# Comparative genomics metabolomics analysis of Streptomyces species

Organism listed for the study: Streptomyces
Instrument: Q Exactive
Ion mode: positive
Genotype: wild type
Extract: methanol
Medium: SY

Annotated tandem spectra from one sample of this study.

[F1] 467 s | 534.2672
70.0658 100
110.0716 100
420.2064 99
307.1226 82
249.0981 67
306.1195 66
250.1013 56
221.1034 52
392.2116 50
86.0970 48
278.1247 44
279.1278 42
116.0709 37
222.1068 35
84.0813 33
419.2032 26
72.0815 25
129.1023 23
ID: Ion C24H36N7O7+, likely [M+H]+ of C24H35N7O7; structure open.
Peak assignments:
  70.0658 = C4H8N+
  72.0815 = C4H10N+
  84.0813 = C5H10N+
  86.0970 = C5H12N+
  110.0716 = C5H8N3+
  116.0709 = C5H10NO2+
  129.1023 = C6H13N2O+
  221.1034 = C10H13N4O2+
  306.1195 = C13H16N5O4+

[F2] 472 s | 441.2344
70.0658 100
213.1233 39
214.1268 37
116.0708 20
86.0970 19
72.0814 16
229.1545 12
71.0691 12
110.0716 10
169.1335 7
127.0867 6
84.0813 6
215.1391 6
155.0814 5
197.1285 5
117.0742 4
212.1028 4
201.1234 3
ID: Ion C20H33N4O7+, likely [M+H]+ of C20H32N4O7; structure open.
Peak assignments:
  70.0658 = C4H8N+
  72.0814 = C4H10N+
  84.0813 = C5H10N+
  86.0970 = C5H12N+
  110.0716 = C5H8N3+
  116.0708 = C5H10NO2+
  127.0867 = C6H11N2O+
  155.0814 = C7H11N2O2+
  169.1335 = C9H17N2O+
  197.1285 = C10H17N2O2+
  213.1233 = C10H17N2O3+
  215.1391 = C10H19N2O3+
  229.1545 = C11H21N2O3+

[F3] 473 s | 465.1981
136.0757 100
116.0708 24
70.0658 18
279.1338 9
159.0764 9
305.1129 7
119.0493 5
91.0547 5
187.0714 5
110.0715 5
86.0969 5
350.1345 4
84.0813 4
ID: Ion C21H29N4O8+, likely [M+H]+ of C21H28N4O8; structure open.
Peak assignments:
  70.0658 = C4H8N+
  86.0969 = C5H12N+
  91.0547 = C7H7+
  110.0715 = C5H8N3+
  116.0708 = C5H10NO2+
  119.0493 = C8H7O+
  136.0757 = C8H10NO+
  159.0764 = C6H11N2O3+
  187.0714 = C7H11N2O4+
  279.1338 = C14H19N2O4+ (C7H10N2O4 lost)
  305.1129 = C15H17N2O5+ (C6H12N2O3 lost)

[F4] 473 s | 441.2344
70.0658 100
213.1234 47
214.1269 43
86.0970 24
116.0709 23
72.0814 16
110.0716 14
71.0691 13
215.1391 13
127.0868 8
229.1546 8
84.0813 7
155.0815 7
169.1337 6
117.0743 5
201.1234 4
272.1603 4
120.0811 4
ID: Ion C20H33N4O7+, likely [M+H]+ of C20H32N4O7; structure open.
Peak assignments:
  70.0658 = C4H8N+
  72.0814 = C4H10N+
  84.0813 = C5H10N+
  86.0970 = C5H12N+
  110.0716 = C5H8N3+
  116.0709 = C5H10NO2+
  127.0868 = C6H11N2O+
  155.0815 = C7H11N2O2+
  169.1337 = C9H17N2O+
  201.1234 = C9H17N2O3+
  213.1234 = C10H17N2O3+
  215.1391 = C10H19N2O3+
  229.1546 = C11H21N2O3+

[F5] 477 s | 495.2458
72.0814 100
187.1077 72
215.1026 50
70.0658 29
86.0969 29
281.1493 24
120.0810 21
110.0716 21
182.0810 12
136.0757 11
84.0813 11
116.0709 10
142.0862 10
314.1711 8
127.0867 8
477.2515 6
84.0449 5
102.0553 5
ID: Ion C23H35N4O8+, likely [M+H]+ of C23H34N4O8; structure open.
Ranked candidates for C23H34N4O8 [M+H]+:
  CC(C)C(NC(=O)C(N)CC(=O)O)C(=O)NC(C(=O)NC(Cc1ccc(O)cc1)C(=O)O)C(C)C (in silico), p=9%
  CCCC(NC(=O)C(N)CC(=O)O)C(=O)NC(C(=O)NC(Cc1ccc(O)cc1)C(=O)O)C(C)C, p=4%
  other, p=87%
Peak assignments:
  70.0658 = C4H8N+
  72.0814 = C4H10N+
  84.0449 = C4H6NO+
  84.0813 = C5H10N+
  86.0969 = C5H12N+
  102.0553 = C4H8NO2+
  110.0716 = C5H8N3+
  116.0709 = C5H10NO2+
  120.0810 = C8H10N+
  127.0867 = C6H11N2O+
  136.0757 = C8H10NO+
  142.0862 = C7H12NO2+
  182.0810 = C9H12NO3+
  187.1077 = C8H15N2O3+
  215.1026 = C9H15N2O4+
  281.1493 = C14H21N2O4+
  314.1711 = C14H24N3O5+ (C9H11NO3 lost)

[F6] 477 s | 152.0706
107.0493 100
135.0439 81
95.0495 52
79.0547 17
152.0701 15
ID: The ion is C8H10NO2+.
Peak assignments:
  79.0547 = C6H7+ (C2H3NO2 lost)
  95.0495 = C6H7O+ (C2H3NO lost)
  107.0493 = C7H7O+ (CH3NO lost)
  135.0439 = C8H7O2+ (NH3 lost)
  152.0701 = precursor

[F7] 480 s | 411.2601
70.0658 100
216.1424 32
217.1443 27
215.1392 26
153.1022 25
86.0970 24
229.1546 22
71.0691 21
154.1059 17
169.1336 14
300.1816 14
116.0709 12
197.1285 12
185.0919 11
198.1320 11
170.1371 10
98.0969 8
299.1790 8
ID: Ion C20H35N4O5+, likely [M+H]+ of C20H34N4O5; structure open.
Peak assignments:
  70.0658 = C4H8N+
  86.0970 = C5H12N+
  98.0969 = C6H12N+
  116.0709 = C5H10NO2+
  153.1022 = C8H13N2O+
  169.1336 = C9H17N2O+
  185.0919 = C8H13N2O3+
  197.1285 = C10H17N2O2+
  215.1392 = C10H19N2O3+ (C10H16N2O2 lost)
  229.1546 = C11H21N2O3+ (C9H14N2O2 lost)
  300.1816 = C15H26NO5+ (C5H9N3 lost)

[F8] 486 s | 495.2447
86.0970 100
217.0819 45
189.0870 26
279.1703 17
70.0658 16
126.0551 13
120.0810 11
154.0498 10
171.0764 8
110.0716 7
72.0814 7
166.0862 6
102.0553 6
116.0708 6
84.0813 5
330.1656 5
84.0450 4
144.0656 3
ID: Ion C23H35N4O8+, likely [M+H]+ of C23H34N4O8; structure open.
Peak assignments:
  70.0658 = C4H8N+
  72.0814 = C4H10N+
  84.0813 = C5H10N+
  86.0970 = C5H12N+
  102.0553 = C4H8NO2+
  110.0716 = C5H8N3+
  116.0708 = C5H10NO2+
  120.0810 = C8H10N+
  126.0551 = C6H8NO2+
  154.0498 = C7H8NO3+
  166.0862 = C9H12NO2+
  171.0764 = C7H11N2O3+
  189.0870 = C7H13N2O4+
  217.0819 = C8H13N2O5+
  279.1703 = C15H23N2O3+
  330.1656 = C14H24N3O6+ (C9H11NO2 lost)

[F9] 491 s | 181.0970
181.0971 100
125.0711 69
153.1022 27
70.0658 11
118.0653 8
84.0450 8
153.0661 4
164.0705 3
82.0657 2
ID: The ion is C9H13N2O2+.
Peak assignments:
  70.0658 = C4H8N+ (C5H5NO2 lost)
  84.0450 = C4H6NO+ (C5H7NO lost)
  118.0653 = C8H8N+ (CH5NO2 lost)
  125.0711 = C6H9N2O+ (C3H4O lost)
  153.0661 = C7H9N2O2+ (C2H4 lost)
  153.1022 = C8H13N2O+ (CO lost)
  164.0705 = C9H10NO2+ (NH3 lost)
  181.0971 = precursor

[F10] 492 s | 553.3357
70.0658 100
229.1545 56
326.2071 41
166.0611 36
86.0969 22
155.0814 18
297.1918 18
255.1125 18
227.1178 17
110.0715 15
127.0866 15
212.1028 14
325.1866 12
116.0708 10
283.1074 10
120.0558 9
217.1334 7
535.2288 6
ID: Ion C26H45N6O7+, likely [M+H]+ of C26H44N6O7; structure open. Class: Polypeptides.
Peak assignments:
  70.0658 = C4H8N+
  86.0969 = C5H12N+
  110.0715 = C5H8N3+
  116.0708 = C5H10NO2+
  120.0558 = C6H6N3+
  127.0866 = C6H11N2O+
  155.0814 = C7H11N2O2+
  166.0611 = C7H8N3O2+
  212.1028 = C9H14N3O3+
  217.1334 = C13H17N2O+
  227.1178 = C14H15N2O+
  229.1545 = C11H21N2O3+
  255.1125 = C15H15N2O2+
  283.1074 = C16H15N2O3+
  325.1866 = C15H25N4O4+
  326.2071 = C16H28N3O4+

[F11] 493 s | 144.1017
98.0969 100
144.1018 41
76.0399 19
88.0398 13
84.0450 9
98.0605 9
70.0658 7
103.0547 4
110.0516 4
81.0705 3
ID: The ion is C7H14NO2+.
Peak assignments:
  70.0658 = C4H8N+ (C3H6O2 lost)
  76.0399 = C2H6NO2+ (C5H8 lost)
  84.0450 = C4H6NO+ (C3H8O lost)
  88.0398 = C3H6NO2+ (C4H8 lost)
  98.0605 = C5H8NO+ (C2H6O lost)
  98.0969 = C6H12N+ (CH2O2 lost)
  144.1018 = precursor

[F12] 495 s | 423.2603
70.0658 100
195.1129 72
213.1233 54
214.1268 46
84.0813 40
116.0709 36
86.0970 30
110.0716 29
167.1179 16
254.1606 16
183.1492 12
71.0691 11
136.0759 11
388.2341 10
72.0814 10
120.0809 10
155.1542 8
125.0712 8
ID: Ion C21H35N4O5+, likely [M+H]+ of C21H34N4O5; structure open. Class: Polypeptides.
Peak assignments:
  70.0658 = C4H8N+
  72.0814 = C4H10N+
  84.0813 = C5H10N+
  86.0970 = C5H12N+
  110.0716 = C5H8N3+
  116.0709 = C5H10NO2+
  120.0809 = C8H10N+
  125.0712 = C6H9N2O+
  136.0759 = C8H10NO+
  155.1542 = C9H19N2+
  167.1179 = C9H15N2O+
  183.1492 = C10H19N2O+
  195.1129 = C10H15N2O2+
  213.1233 = C10H17N2O3+

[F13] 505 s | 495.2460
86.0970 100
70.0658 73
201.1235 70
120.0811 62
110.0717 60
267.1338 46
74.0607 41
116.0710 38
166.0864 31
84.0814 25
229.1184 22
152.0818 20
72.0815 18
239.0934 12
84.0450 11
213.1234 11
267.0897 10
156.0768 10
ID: Ion C23H35N4O8+, likely [M+H]+ of C23H34N4O8; structure open. Class: Polypeptides.
Peak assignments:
  70.0658 = C4H8N+
  72.0815 = C4H10N+
  74.0607 = C3H8NO+
  84.0450 = C4H6NO+
  84.0814 = C5H10N+
  86.0970 = C5H12N+
  110.0717 = C5H8N3+
  116.0710 = C5H10NO2+
  120.0811 = C8H10N+
  152.0818 = C7H10N3O+
  156.0768 = C6H10N3O2+
  166.0864 = C9H12NO2+
  201.1235 = C9H17N2O3+
  213.1234 = C10H17N2O3+
  229.1184 = C10H17N2O4+
  239.0934 = C13H11N4O+
  267.0897 = C16H13NO3+•
  267.1338 = C13H19N2O4+

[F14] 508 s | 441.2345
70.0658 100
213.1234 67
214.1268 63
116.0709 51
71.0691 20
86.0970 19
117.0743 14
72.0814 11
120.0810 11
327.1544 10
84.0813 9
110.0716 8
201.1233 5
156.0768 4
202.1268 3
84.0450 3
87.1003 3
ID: Ion C20H33N4O7+, likely [M+H]+ of C20H32N4O7; structure open.
Peak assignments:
  70.0658 = C4H8N+
  72.0814 = C4H10N+
  84.0813 = C5H10N+
  86.0970 = C5H12N+
  110.0716 = C5H8N3+
  116.0709 = C5H10NO2+
  120.0810 = C8H10N+
  156.0768 = C6H10N3O2+
  201.1233 = C9H17N2O3+
  213.1234 = C10H17N2O3+

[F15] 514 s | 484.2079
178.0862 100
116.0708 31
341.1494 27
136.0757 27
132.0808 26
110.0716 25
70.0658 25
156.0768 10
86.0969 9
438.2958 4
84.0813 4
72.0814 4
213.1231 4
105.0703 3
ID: Ion C25H30N3O7+, likely [M+H]+ of C25H29N3O7; structure open.
Peak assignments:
  70.0658 = C4H8N+
  84.0813 = C5H10N+
  86.0969 = C5H12N+
  110.0716 = C5H8N3+
  116.0708 = C5H10NO2+
  132.0808 = C9H10N+
  136.0757 = C8H10NO+
  156.0768 = C6H10N3O2+
  178.0862 = C10H12NO2+
  341.1494 = C19H21N2O4+ (C6H9NO3 lost)

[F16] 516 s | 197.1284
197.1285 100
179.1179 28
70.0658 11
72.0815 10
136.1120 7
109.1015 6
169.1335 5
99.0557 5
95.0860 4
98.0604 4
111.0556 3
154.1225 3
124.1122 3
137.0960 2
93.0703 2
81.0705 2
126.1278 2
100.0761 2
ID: The ion is C10H17N2O2+.
Peak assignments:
  70.0658 = C4H8N+ (C6H9NO2 lost)
  72.0815 = C4H10N+ (C6H7NO2 lost)
  81.0705 = C6H9+ (C4H8N2O2 lost)
  93.0703 = C7H9+ (C3H8N2O2 lost)
  95.0860 = C7H11+ (C3H6N2O2 lost)
  98.0604 = C5H8NO+ (C5H9NO lost)
  99.0557 = C4H7N2O+ (C6H10O lost)
  100.0761 = C5H10NO+ (C5H7NO lost)
  109.1015 = C8H13+ (C2H4N2O2 lost)
  111.0556 = C5H7N2O+ (C5H10O lost)
  124.1122 = C8H14N+ (C2H3NO2 lost)
  126.1278 = C8H16N+ (C2HNO2 lost)
  136.1120 = C9H14N+ (CH3NO2 lost)
  137.0960 = C9H13O+ (CH4N2O lost)
  154.1225 = C9H16NO+ (HNCO lost)
  169.1335 = C9H17N2O+ (CO lost)
  179.1179 = C10H15N2O+ (H2O lost)
  197.1285 = precursor

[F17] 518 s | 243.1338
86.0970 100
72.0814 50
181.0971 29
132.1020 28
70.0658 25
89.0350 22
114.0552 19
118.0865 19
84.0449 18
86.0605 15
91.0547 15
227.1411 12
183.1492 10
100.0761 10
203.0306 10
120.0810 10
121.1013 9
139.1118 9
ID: Ion C11H19N2O4+, likely [M+H]+ of C11H18N2O4; structure open.
Peak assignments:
  70.0658 = C4H8N+ (C7H11NO4 lost)
  72.0814 = C4H10N+ (C7H9NO4 lost)
  84.0449 = C4H6NO+ (C7H13NO3 lost)
  86.0605 = C4H8NO+ (C7H11NO3 lost)
  86.0970 = C5H12N+ (C6H7NO4 lost)
  89.0350 = C2H5N2O2+ (C9H14O2 lost)
  91.0547 = C7H7+ (C4H12N2O4 lost)
  100.0761 = C5H10NO+ (C6H9NO3 lost)
  114.0552 = C5H8NO2+ (C6H11NO2 lost)
  118.0865 = C5H12NO2+ (C6H7NO2 lost)
  120.0810 = C8H10N+ (C3H9NO4 lost)
  121.1013 = C9H13+ (C2H6N2O4 lost)
  132.1020 = C6H14NO2+ (C5H5NO2 lost)
  139.1118 = C9H15O+ (C2H4N2O3 lost)
  181.0971 = C9H13N2O2+ (C2H6O2 lost)

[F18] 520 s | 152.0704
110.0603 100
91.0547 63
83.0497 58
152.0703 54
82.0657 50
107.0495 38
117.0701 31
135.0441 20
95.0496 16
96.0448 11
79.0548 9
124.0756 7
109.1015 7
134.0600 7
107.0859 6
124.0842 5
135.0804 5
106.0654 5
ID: The ion is C8H10NO2+.
Peak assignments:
  79.0548 = C6H7+ (C2H3NO2 lost)
  82.0657 = C5H8N+ (C3H2O2 lost)
  83.0497 = C5H7O+ (C3H3NO lost)
  91.0547 = C7H7+ (CH3NO2 lost)
  95.0496 = C6H7O+ (C2H3NO lost)
  96.0448 = C5H6NO+ (C3H4O lost)
  106.0654 = C7H8N+ (CH2O2 lost)
  107.0495 = C7H7O+ (CH3NO lost)
  110.0603 = C6H8NO+ (C2H2O lost)
  124.0756 = C7H10NO+ (CO lost)
  134.0600 = C8H8NO+ (H2O lost)
  135.0441 = C8H7O2+ (NH3 lost)
  152.0703 = precursor

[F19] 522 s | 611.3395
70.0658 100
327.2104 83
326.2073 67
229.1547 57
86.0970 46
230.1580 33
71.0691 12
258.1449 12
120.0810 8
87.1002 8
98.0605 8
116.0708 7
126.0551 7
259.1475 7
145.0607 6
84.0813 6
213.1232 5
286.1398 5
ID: The ion is C28H47N6O9+.
Peak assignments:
  70.0658 = C4H8N+
  84.0813 = C5H10N+
  86.0970 = C5H12N+
  98.0605 = C5H8NO+
  116.0708 = C5H10NO2+
  120.0810 = C8H10N+
  126.0551 = C6H8NO2+
  145.0607 = C5H9N2O3+
  213.1232 = C10H17N2O3+
  229.1547 = C11H21N2O3+
  258.1449 = C11H20N3O4+
  286.1398 = C12H20N3O5+
  326.2073 = C16H28N3O4+

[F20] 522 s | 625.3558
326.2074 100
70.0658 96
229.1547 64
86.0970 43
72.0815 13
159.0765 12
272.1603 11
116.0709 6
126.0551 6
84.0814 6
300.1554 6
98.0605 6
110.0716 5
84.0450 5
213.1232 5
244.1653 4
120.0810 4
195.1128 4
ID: The ion is C29H49N6O9+.
Peak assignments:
  70.0658 = C4H8N+
  72.0815 = C4H10N+
  84.0450 = C4H6NO+
  84.0814 = C5H10N+
  86.0970 = C5H12N+
  98.0605 = C5H8NO+
  110.0716 = C5H8N3+
  116.0709 = C5H10NO2+
  120.0810 = C8H10N+
  126.0551 = C6H8NO2+
  159.0765 = C6H11N2O3+
  213.1232 = C10H17N2O3+
  229.1547 = C11H21N2O3+
  244.1653 = C11H22N3O3+
  272.1603 = C12H22N3O4+
  300.1554 = C13H22N3O5+
  326.2074 = C16H28N3O4+
